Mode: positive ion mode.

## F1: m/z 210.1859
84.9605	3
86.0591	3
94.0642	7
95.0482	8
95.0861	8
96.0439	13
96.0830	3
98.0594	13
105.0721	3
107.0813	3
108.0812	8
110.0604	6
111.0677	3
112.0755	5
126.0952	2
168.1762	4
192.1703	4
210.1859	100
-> The ion is C13H24NO+. Confidence 0.90. tR 4.9 min.
Peak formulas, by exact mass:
86.0591: C4H8NO+ (loss of C9H16)
94.0642: C6H8N+ (loss of C7H16O)
95.0482: C6H7O+ (loss of C7H17N)
95.0861: C7H11+ (loss of C6H13NO)
96.0439: C5H6NO+ (loss of C8H18)
98.0594: C5H8NO+ (loss of C8H16)
108.0812: C7H10N+ (loss of C6H14O)
110.0604: C6H8NO+ (loss of C7H16)
112.0755: C6H10NO+ (loss of C7H14)
210.1859: C13H24NO+ precursor

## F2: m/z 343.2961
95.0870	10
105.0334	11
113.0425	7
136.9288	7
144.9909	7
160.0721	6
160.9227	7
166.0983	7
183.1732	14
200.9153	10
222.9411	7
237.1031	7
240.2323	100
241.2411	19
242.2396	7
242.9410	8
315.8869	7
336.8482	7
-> The ion is C19H39N2O3+. Likely class: Carboxylic acids and derivatives. Confidence 0.99. tR 4.6 min.
Peak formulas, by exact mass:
105.0334: C7H5O+
183.1732: C12H23O+ (loss of C7H16N2O2)
240.2323: C15H30NO+ (loss of C4H9NO2)

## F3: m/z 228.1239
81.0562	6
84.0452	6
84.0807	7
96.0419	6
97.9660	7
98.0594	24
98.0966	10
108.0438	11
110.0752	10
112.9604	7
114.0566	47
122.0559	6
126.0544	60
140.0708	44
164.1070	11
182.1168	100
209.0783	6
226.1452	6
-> Likely formula C11H17NO4 ([M+H]+, ion C11H18NO4+). Likely class: Carboxylic acids and derivatives. Confidence 0.94. tR 3.1 min.
Peak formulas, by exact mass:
84.0452: C4H6NO+ (loss of C7H12O3)
84.0807: C5H10N+ (loss of C6H8O4)
98.0594: C5H8NO+ (loss of C6H10O3)
98.0966: C6H12N+ (loss of C5H6O4)
108.0438: C6H6NO+ (loss of C5H12O3)
126.0544: C6H8NO2+ (loss of C5H10O2)
140.0708: C7H10NO2+ (loss of C4H8O2)
164.1070: C10H14NO+ (loss of CH2O2 + H2O)
182.1168: C10H16NO2+ (loss of CH2O2)

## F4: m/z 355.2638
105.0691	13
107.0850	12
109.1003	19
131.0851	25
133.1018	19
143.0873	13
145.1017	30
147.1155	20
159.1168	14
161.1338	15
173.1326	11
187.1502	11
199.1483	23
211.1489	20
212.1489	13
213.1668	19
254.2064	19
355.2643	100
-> The ion is C24H35O2+. Confidence 0.99. tR 4.8 min.
Peak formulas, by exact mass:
105.0691: C8H9+
107.0850: C8H11+
109.1003: C8H13+
131.0851: C10H11+
133.1018: C10H13+
145.1017: C11H13+
159.1168: C12H15+ (loss of C12H20O2)
173.1326: C13H17+ (loss of C11H18O2)
199.1483: C15H19+ (loss of C9H16O2)
211.1489: C16H19+ (loss of C8H16O2)
355.2643: C24H35O2+ precursor

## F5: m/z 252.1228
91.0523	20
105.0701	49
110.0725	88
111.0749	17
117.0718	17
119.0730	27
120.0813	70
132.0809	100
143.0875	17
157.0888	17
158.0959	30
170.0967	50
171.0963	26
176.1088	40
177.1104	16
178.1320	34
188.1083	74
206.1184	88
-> Likely formula C13H17NO4 ([M+H]+, ion C13H18NO4+). Likely class: Carboxylic acids and derivatives. Confidence 0.93. tR 1.3 min.
Structure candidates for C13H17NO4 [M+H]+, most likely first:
O=C(O)C1CC(O)CN1CC(O)c1ccccc1: 0.07
O=C(O)C(Cc1ccccc1)NCC(O)C1CO1 (in silico): 0.03
other: 0.90
Peak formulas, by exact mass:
105.0701: C8H9+ (loss of C5H9NO4)
119.0730: C8H9N+•
120.0813: C8H10N+ (loss of C5H8O4)
132.0809: C9H10N+ (loss of C4H8O4)
157.0888: C11H11N+•
158.0959: C11H12N+ (loss of C2H6O4)
170.0967: C12H12N+ (loss of CH6O4)
206.1184: C12H16NO2+ (loss of CH2O2)

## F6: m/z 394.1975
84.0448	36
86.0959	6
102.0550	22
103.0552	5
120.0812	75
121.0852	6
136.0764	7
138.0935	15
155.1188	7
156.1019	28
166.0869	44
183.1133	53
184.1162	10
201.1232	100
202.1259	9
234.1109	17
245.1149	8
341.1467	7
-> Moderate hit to Glu-Val-Phe, CC(C)C(NC(=O)C(N)CCC(=O)O)C(=O)NC(Cc1ccccc1)C(=O)O; C19H27N3O6 as [M+H]+. The formula is firmer than the structure. (Organic Polymers / Polypeptides). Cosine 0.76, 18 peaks. tR 2.5 min.
Peak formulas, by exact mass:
84.0448: C4H6NO+
86.0959: C5H12N+
102.0550: C4H8NO2+
120.0812: C8H10N+
136.0764: C8H10NO+
155.1188: C8H15N2O+
156.1019: C8H14NO2+
166.0869: C9H12NO2+
183.1133: C9H15N2O2+
201.1232: C9H17N2O3+ (loss of C10H11NO3)

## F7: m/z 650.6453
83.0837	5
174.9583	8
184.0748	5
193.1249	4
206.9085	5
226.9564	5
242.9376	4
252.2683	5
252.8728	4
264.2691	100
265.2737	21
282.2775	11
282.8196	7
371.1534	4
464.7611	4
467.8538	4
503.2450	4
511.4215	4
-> Fragments are those of a ceramide. Mass fits Cer 18:1;O2/24:0, C42H83NO3, as [M+H]+. Double-bond positions are not determined. tR 6.8 min.
Peak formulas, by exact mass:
252.2683: C17H34N+
264.2691: C18H34N+
282.2775: C18H36NO+

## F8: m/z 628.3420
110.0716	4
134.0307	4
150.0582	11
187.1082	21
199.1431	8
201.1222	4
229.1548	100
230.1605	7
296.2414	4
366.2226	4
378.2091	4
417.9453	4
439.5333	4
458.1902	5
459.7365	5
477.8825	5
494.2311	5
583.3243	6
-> Not annotated. tR 3.3 min.

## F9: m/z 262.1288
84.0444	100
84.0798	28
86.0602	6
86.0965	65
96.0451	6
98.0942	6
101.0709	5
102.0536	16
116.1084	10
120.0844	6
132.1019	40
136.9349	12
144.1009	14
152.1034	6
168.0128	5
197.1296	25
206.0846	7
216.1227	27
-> Likely formula C11H19NO6 ([M+H]+, ion C11H20NO6+). Likely class: Carboxylic acids and derivatives. Confidence 0.92. tR 1.4 min.
Peak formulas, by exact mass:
84.0444: C4H6NO+ (loss of C7H14O5)
84.0798: C5H10N+ (loss of C6H10O6)
86.0602: C4H8NO+ (loss of C7H12O5)
86.0965: C5H12N+ (loss of C6H8O6)
96.0451: C5H6NO+ (loss of C6H14O5)
132.1019: C6H14NO2+ (loss of C5H6O4)
144.1009: C7H14NO2+ (loss of C4H6O4)
216.1227: C10H18NO4+ (loss of CH2O2)

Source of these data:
Species: Prevotella denticola
Acquired on: maXis
Preparation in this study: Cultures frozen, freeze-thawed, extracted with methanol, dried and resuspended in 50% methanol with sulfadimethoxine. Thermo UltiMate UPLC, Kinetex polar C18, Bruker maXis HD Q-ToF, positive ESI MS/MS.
Extract: methanol
Material: bacterial culture
Strain: Prevotella denticola DNF00960
Time: 72 h anaerobic incubation
Method: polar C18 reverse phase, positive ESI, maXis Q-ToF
Medium: fecal culture medium with bile salts
Study: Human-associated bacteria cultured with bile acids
